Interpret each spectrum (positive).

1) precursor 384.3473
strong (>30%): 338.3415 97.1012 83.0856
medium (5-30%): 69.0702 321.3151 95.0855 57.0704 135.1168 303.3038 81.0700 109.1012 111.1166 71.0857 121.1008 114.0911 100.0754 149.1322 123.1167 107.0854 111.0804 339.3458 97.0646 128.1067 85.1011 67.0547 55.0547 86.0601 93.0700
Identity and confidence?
C23H46NO3+; most likely C23H45NO3 as [M+H]+. No structure assigned. Eluted at 8.3 min.
Peaks:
338.3415 C22H44NO+
321.3151 C22H41O+
303.3038 C22H39+
149.1322 C11H17+
135.1168 C10H15+
128.1067 C7H14NO+
123.1167 C9H15+
121.1008 C9H13+
114.0911 C6H12NO+
111.1166 C8H15+
111.0804 C7H11O+
109.1012 C8H13+
107.0854 C8H11+
100.0754 C5H10NO+
97.1012 C7H13+
97.0646 C6H9O+
95.0855 C7H11+
93.0700 C7H9+
86.0601 C4H8NO+
85.1011 C6H13+
83.0856 C6H11+
81.0700 C6H9+
71.0857 C5H11+
69.0702 C5H9+
67.0547 C5H7+
57.0704 C4H9+
55.0547 C4H7+

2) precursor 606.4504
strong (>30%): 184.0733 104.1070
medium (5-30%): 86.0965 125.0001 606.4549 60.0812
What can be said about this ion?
Fragments are those of a lysophosphatidylcholine. Mass fits LPC 24:1, C32H64NO7P, as [M+H]+. Eluted at 8.4 min.
Peaks:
606.4549 C32H65NO7P+ precursor
184.0733 C5H15NO4P+
125.0001 C2H6O4P+
104.1070 C5H14NO+
86.0965 C5H12N+
60.0812 C3H10N+

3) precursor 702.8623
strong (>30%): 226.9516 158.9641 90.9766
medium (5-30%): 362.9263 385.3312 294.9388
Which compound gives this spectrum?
No annotation. Eluted at 8.8 min.

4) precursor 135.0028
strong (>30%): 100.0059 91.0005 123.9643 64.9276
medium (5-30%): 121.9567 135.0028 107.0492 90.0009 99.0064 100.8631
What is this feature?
Unknown. Eluted at 8.7 min.

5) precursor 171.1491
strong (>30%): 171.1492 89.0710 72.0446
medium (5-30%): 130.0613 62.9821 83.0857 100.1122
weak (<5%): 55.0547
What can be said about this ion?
C9H19N2O+; most likely C9H18N2O as [M+H]+. No structure assigned. Eluted at 8.8 min.
Peaks:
171.1492 C9H19N2O+ precursor
100.1122 C6H14N+
89.0710 C3H9N2O+
83.0857 C6H11+
72.0446 C3H6NO+
55.0547 C4H7+

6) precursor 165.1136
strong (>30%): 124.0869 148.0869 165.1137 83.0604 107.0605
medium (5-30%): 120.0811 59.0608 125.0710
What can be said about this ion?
The ion is C8H13N4+. Eluted at 8.6 min.
Peaks:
165.1137 C8H13N4+ precursor
148.0869 C8H10N3+
124.0869 C6H10N3+
107.0605 C6H7N2+
83.0604 C4H7N2+
59.0608 C2H7N2+

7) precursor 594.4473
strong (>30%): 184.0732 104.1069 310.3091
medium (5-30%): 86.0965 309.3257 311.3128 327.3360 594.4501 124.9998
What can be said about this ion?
LPC 23:0, C31H64NO7P, [M+H]+; lysophosphatidylcholine by its class-specific fragments. Eluted at 8.8 min.
Peaks:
594.4501 C31H65NO7P+ precursor
184.0732 C5H15NO4P+
124.9998 C2H6O4P+
104.1069 C5H14NO+
86.0965 C5H12N+

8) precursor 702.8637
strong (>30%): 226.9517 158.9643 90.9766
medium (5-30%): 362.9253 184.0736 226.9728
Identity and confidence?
Not annotated. Eluted at 8.3 min.

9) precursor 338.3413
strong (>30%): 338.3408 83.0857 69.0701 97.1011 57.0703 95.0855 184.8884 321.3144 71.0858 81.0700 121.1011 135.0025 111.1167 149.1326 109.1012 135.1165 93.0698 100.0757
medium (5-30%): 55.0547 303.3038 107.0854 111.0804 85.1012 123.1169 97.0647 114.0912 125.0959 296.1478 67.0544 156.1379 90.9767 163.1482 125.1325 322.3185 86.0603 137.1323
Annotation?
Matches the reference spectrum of FA 22:1 amide: C22H43NO, ion [M+H]+. (fatty acid amide). Eluted at 8.3 min.
Peaks:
338.3408 C22H44NO+ precursor
321.3144 C22H41O+
303.3038 C22H39+
163.1482 C12H19+
156.1379 C9H18NO+
149.1326 C11H17+
137.1323 C10H17+
135.1165 C10H15+
125.1325 C9H17+
125.0959 C8H13O+
123.1169 C9H15+
121.1011 C9H13+
114.0912 C6H12NO+
111.1167 C8H15+
111.0804 C7H11O+
109.1012 C8H13+
107.0854 C8H11+
100.0757 C5H10NO+
97.1011 C7H13+
97.0647 C6H9O+
95.0855 C7H11+
93.0698 C7H9+
86.0603 C4H8NO+
85.1012 C6H13+
83.0857 C6H11+
81.0700 C6H9+
71.0858 C5H11+
69.0701 C5H9+
67.0544 C5H7+
57.0703 C4H9+
55.0547 C4H7+

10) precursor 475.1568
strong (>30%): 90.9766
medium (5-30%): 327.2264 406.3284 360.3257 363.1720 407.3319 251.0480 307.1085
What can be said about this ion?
Unassigned. Eluted at 8.4 min.

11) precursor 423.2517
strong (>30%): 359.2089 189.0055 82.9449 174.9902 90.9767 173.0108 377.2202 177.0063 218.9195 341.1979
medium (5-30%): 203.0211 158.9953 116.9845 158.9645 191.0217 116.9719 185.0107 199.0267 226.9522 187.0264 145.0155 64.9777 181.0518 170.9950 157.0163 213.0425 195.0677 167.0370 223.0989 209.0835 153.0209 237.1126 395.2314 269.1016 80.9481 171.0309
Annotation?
Unknown. Eluted at 8.8 min.

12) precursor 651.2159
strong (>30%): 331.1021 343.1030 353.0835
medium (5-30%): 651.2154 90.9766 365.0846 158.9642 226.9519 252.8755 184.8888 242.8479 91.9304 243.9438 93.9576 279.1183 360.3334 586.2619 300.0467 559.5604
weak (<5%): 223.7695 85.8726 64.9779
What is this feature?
Unassigned. Eluted at 8.8 min.
